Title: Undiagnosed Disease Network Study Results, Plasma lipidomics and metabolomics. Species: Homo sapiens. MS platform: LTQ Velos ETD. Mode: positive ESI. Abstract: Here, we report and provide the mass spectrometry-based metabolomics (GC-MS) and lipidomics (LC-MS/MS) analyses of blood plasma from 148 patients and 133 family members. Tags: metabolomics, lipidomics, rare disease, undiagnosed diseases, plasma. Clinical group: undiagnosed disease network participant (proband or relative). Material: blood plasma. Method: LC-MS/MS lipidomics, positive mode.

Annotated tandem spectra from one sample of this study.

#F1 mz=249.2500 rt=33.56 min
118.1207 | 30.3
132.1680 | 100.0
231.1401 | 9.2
Not annotated.

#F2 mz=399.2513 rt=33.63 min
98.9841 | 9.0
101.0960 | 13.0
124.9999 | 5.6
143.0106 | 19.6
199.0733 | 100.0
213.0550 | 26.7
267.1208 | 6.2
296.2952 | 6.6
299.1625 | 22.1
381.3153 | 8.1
Tentative: Tri(butoxyethyl)phosphate (C18H39O7P, [M+H]+), CCCCOCCOP(=O)(OCCOCCCC)OCCOCCCC, or a close isomer.
Peak assignments: 299.1625 C12H28O6P+ loss of C6H12O; 199.0733 C6H16O5P+; 143.0106 C2H8O5P+; 124.9999 C2H6O4P+; 101.0960 C6H13O+; 98.9841 H4O4P+

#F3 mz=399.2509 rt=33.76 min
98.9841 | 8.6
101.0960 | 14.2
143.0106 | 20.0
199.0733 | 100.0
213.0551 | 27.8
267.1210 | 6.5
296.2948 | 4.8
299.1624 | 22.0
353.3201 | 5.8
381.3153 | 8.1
Formula C18H39O7P, ion [M+H]+. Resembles Tri(butoxyethyl)phosphate (C(CCC)OCCOP(=O)(OCCOCCCC)OCCOCCCC) but not peak for peak; possibly an isomer.
Peak assignments: 299.1624 C12H28O6P+ loss of C6H12O; 199.0733 C6H16O5P+; 143.0106 C2H8O5P+; 101.0960 C6H13O+; 98.9841 H4O4P+

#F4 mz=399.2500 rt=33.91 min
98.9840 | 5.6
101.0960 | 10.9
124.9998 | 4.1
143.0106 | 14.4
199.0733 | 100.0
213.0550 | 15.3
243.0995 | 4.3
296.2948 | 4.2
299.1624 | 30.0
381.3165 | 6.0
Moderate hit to Tri(butoxyethyl)phosphate, CCCCOCCOP(=O)(OCCOCCCC)OCCOCCCC; C18H39O7P as [M+H]+. The formula is firmer than the structure.
Peak assignments: 299.1624 C12H28O6P+ loss of C6H12O; 243.0995 C8H20O6P+ loss of C10H20O; 199.0733 C6H16O5P+; 143.0106 C2H8O5P+; 124.9998 C2H6O4P+; 101.0960 C6H13O+; 98.9840 H4O4P+
